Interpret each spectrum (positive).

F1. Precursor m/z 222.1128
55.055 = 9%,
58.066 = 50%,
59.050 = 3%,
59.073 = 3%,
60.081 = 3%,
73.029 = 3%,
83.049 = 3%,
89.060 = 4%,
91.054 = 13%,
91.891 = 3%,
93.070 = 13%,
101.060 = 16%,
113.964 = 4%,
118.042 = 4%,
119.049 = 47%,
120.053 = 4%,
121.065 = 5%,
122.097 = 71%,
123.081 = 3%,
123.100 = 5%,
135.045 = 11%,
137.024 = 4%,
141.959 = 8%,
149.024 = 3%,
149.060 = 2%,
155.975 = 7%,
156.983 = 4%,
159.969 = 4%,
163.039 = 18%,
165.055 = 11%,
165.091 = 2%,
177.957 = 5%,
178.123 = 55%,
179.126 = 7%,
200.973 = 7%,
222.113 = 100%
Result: The ion is C12H16NO3+. (p = 1.00). Elutes at 1.5 min.
Fragment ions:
  222.113 = C12H16NO3+ precursor
  178.123 = C11H16NO+ (CO2 lost)
  165.055 = C9H9O3+ (C3H7N lost)
  163.039 = C9H7O3+ (C3H9N lost)
  137.024 = C7H5O3+ (C5H11N lost)
  135.045 = C8H7O2+ (C4H9NO lost)
  122.097 = C8H12N+
  121.065 = C8H9O+
  119.049 = C8H7O+
  101.060 = C5H9O2+
  93.070 = C7H9+
  91.054 = C7H7+
  73.029 = C3H5O2+
  60.081 = C3H10N+
  59.050 = C3H7O+
  58.066 = C3H8N+
  55.055 = C4H7+

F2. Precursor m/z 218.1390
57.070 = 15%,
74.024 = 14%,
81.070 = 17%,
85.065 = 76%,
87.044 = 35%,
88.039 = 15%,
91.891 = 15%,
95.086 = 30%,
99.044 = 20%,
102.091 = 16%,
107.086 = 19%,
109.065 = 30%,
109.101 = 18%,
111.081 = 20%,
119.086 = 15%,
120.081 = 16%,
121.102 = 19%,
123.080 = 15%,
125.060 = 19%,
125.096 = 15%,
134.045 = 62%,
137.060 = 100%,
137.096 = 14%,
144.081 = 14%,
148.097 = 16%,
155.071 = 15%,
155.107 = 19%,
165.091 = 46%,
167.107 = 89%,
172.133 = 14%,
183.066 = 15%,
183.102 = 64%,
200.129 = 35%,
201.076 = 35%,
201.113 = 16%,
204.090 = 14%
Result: The ion is C10H20NO4+. (p = 1.00). Elutes at 1.5 min.
Fragment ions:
  201.113 = C10H17O4+ (NH3 lost)
  200.129 = C10H18NO3+ (H2O lost)
  183.102 = C10H15O3+ (H2O + NH3 lost)
  172.133 = C9H18NO2+ (CH2O2 lost)
  165.091 = C10H13O2+ (2 H2O + NH3 lost)
  155.107 = C9H15O2+ (CH5NO2 lost)
  155.071 = C8H11O3+ (C2H9NO lost)
  137.096 = C9H13O+ (CH7NO3 lost)
  137.060 = C8H9O2+ (C2H11NO2 lost)
  125.096 = C8H13O+ (C2H7NO3 lost)
  125.060 = C7H9O2+ (C3H11NO2 lost)
  123.080 = C8H11O+ (C2H9NO3 lost)
  121.102 = C9H13+ (CH7NO4 lost)
  119.086 = C9H11+ (CH9NO4 lost)
  111.081 = C7H11O+
  109.101 = C8H13+
  109.065 = C7H9O+
  107.086 = C8H11+
  99.044 = C5H7O2+
  95.086 = C7H11+
  87.044 = C4H7O2+
  85.065 = C5H9O+
  81.070 = C6H9+
  57.070 = C4H9+

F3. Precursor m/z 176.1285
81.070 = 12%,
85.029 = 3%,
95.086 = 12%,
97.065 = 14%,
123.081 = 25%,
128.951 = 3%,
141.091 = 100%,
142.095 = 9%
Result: C8H18NO3+; most likely C8H14O3 as [M+NH4]+. No structure assigned. (p = 0.92). Elutes at 1.5 min.
Fragment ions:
  141.091 = C8H13O2+ (H2O + NH3 lost)
  123.081 = C8H11O+ (2 H2O + NH3 lost)
  97.065 = C6H9O+ (C2H9NO2 lost)
  95.086 = C7H11+ (CH7NO3 lost)
  81.070 = C6H9+ (C2H9NO3 lost)

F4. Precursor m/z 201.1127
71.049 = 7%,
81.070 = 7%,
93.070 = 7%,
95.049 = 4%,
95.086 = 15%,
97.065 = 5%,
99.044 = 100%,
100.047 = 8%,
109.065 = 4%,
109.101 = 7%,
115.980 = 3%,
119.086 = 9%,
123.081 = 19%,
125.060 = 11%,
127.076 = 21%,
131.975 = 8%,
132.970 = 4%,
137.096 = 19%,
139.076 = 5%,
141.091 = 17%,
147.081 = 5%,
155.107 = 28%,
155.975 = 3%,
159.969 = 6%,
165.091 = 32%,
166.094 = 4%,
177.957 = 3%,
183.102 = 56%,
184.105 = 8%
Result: The ion is C10H17O4+. (p = 1.00). Elutes at 1.7 min.
Fragment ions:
  183.102 = C10H15O3+ (H2O lost)
  165.091 = C10H13O2+ (2 H2O lost)
  155.107 = C9H15O2+ (CH2O2 lost)
  147.081 = C10H11O+ (3 H2O lost)
  141.091 = C8H13O2+ (C2H4O2 lost)
  139.076 = C8H11O2+ (C2H6O2 lost)
  137.096 = C9H13O+ (CH2O2 + H2O lost)
  127.076 = C7H11O2+ (C3H6O2 lost)
  125.060 = C7H9O2+ (C3H8O2 lost)
  123.081 = C8H11O+ (C2H6O3 lost)
  119.086 = C9H11+ (CH6O4 lost)
  109.101 = C8H13+ (C2H4O4 lost)
  109.065 = C7H9O+ (C3H8O3 lost)
  99.044 = C5H7O2+
  97.065 = C6H9O+
  95.086 = C7H11+
  93.070 = C7H9+
  81.070 = C6H9+
  71.049 = C4H7O+

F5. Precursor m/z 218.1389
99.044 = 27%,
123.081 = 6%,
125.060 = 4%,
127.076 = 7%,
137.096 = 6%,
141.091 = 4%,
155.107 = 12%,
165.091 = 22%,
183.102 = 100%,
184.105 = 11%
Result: C10H20NO4+; most likely C10H16O4 as [M+NH4]+. No structure assigned. (p = 0.99). Elutes at 1.7 min.
Possible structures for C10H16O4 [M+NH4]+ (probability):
  6,9-dioxo-decanoic acid, CC(=O)CCC(=O)CCCCC(=O)O, p=0.18
  none of these, p=0.82
Fragment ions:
  183.102 = C10H15O3+ (H2O + NH3 lost)
  165.091 = C10H13O2+ (2 H2O + NH3 lost)
  155.107 = C9H15O2+ (CH5NO2 lost)
  141.091 = C8H13O2+ (C2H7NO2 lost)
  137.096 = C9H13O+ (CH7NO3 lost)
  127.076 = C7H11O2+ (C3H9NO2 lost)
  125.060 = C7H9O2+ (C3H11NO2 lost)
  123.081 = C8H11O+ (C2H9NO3 lost)
  99.044 = C5H7O2+

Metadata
Organism: Homo sapiens
Mass spectrometer: Q Exactive
Study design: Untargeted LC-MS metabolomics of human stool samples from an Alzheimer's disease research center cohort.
Material: stool
Study: U19 Stanford ADRC Samples
